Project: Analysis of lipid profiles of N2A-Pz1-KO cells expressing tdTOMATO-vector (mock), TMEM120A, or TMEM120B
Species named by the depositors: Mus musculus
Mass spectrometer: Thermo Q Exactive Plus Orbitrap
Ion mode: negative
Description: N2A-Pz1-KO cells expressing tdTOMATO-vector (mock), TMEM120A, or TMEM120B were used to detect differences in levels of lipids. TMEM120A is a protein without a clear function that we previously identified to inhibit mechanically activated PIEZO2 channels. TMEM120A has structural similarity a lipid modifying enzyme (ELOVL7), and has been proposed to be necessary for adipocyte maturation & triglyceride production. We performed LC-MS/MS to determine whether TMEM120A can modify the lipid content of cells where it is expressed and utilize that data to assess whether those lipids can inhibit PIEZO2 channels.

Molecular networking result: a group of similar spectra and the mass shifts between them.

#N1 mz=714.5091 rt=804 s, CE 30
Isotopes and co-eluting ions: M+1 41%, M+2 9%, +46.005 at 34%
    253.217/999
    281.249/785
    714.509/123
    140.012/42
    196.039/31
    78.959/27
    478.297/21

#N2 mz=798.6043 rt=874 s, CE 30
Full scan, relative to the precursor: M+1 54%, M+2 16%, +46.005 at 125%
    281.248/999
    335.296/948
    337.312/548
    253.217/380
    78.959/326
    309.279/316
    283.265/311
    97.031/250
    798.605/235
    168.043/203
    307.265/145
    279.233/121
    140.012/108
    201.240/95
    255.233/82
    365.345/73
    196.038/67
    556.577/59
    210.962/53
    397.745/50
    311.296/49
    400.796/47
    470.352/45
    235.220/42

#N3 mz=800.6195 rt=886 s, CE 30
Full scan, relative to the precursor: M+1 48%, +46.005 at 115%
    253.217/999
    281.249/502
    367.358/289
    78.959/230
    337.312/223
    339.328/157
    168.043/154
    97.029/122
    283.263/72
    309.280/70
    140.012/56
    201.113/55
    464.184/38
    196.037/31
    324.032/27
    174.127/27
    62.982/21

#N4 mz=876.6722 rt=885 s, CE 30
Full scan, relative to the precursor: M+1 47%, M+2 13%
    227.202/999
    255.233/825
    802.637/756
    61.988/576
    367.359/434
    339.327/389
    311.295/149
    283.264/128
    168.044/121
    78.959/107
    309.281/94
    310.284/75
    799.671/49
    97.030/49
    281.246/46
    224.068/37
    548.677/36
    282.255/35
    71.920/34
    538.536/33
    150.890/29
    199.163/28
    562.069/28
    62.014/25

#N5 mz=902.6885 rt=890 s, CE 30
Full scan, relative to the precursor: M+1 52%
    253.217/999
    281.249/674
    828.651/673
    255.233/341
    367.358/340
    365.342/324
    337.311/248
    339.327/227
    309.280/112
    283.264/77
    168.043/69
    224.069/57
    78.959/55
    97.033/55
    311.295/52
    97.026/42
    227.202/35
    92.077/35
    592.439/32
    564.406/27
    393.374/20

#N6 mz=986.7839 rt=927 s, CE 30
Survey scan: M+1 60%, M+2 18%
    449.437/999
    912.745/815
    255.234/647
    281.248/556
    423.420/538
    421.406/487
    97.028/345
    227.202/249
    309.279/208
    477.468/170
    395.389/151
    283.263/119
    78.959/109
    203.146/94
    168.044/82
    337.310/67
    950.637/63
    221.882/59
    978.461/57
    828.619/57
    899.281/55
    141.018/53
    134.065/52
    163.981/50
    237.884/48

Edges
N4 to N5: +26.016, +C2H2
N5 to N6: +84.095, +C6H12
N3 to N5: +102.069, +C5H10O2
N2 to N3: +2.015, +H2
N1 to N3: +86.110, +C6H14

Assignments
N5: Level 3: PC 40:1 | C48H94NO8P | [M+CH3COO]-.
N4: PC 38:0, C46H92NO8P, [M+CH3COO]-; phosphatidylcholine by its class-specific fragments.
N6: phosphatidylcholine; PC 20:1_26:0; C54H106NO8P; [M+CH3COO]-.
N3: Level 3: PE 40:1 | C45H88NO8P | [M-H]-.
N2: Fragment formulas: 335.296 C22H39O2-, 281.248 C18H33O2-. phosphatidylethanolamine; PE 40:2; C45H86NO8P; [M-H]-.
N1: Fragment formulas: 281.249 C18H33O2-, 253.217 C16H29O2-, 140.012 C2H7NO4P-. [M-H]- of PE 16:1_18:1, C39H74NO8P (rule-based lipid annotation).
